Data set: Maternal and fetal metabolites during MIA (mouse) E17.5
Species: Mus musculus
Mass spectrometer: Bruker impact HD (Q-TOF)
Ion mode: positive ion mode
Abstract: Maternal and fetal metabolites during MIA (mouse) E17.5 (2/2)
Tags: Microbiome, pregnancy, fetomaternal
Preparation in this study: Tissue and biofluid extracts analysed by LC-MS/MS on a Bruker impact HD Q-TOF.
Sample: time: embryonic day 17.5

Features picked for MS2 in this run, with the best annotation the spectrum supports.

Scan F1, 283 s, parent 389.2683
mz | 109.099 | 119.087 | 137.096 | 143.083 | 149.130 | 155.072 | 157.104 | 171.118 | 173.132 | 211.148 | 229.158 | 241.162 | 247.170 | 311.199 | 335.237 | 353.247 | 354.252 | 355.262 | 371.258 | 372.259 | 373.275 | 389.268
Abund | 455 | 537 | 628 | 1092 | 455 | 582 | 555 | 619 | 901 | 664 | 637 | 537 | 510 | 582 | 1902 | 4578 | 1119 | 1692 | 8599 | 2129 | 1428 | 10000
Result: Composition C24H37O4+; not identified further. Class: Steroids and steroid derivatives. May be an in-source fragment.
Peaks: 137.096 C9H13O+; 173.132 C13H17+; 211.148 C16H19+; 229.158 C16H21O+; 311.199 C21H27O2+ (C3H10O2 lost); 335.237 C24H31O+ (3 H2O lost); 353.247 C24H33O2+ (2 H2O lost); 371.258 C24H35O3+ (H2O lost); 389.268 C24H37O4+ (precursor)

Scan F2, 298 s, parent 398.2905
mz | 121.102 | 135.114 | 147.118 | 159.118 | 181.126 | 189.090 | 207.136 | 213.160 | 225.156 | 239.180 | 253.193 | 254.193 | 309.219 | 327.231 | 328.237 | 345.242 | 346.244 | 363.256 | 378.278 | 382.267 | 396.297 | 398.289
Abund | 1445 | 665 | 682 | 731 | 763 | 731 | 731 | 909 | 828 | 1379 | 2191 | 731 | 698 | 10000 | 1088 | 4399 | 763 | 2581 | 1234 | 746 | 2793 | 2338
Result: Composition C22H40NO5+; not identified further.
Peaks: 159.118 C12H15+; 189.090 C12H13O2+; 327.231 C22H31O2+ (H9NO3 lost); 345.242 C22H33O3+ (2 H2O + NH3 lost); 398.289 C22H40NO5+ (precursor)

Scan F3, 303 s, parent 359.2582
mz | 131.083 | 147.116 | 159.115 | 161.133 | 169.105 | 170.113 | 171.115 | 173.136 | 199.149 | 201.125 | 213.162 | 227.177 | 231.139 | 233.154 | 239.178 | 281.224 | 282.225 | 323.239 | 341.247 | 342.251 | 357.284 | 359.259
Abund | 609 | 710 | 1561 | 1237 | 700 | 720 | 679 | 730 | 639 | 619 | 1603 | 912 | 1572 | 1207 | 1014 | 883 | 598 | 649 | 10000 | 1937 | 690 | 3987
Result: Composition C23H35O3+; not identified further.
Ranked candidates for C23H38O5 [M+H-2H2O]+: 0.30 Norcholic acid, CC(CC(=O)O)C1CCC2C3C(O)CC4CC(O)CCC4(C)C3CC(O)C12C; 0.70 something else
Peaks: 239.178 C18H23+; 341.247 C23H33O2+ (H2O lost); 359.259 C23H35O3+ (precursor)

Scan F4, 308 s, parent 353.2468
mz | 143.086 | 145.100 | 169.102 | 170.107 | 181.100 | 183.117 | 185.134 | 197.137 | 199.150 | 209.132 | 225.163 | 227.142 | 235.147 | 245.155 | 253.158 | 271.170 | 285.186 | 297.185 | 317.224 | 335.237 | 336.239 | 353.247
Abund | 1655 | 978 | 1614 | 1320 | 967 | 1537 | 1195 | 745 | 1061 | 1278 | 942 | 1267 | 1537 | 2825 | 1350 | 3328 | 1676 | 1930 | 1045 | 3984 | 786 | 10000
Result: Composition C24H33O2+; not identified further.
Peaks: 143.086 C11H11+; 145.100 C11H13+; 181.100 C14H13+; 183.117 C14H15+; 209.132 C16H17+; 225.163 C17H21+; 227.142 C16H19O+; 253.158 C18H21O+; 271.170 C18H23O2+ (C6H10 lost); 297.185 C20H25O2+ (C4H8 lost); 335.237 C24H31O+ (H2O lost); 353.247 C24H33O2+ (precursor)

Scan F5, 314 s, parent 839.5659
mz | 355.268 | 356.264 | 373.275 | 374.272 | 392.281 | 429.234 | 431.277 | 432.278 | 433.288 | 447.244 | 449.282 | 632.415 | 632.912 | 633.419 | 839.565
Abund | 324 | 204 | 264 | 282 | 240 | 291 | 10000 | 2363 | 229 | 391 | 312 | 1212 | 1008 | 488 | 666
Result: Tentative composition C48H80NaO10+. Another ion of the same compound would help confirm this.
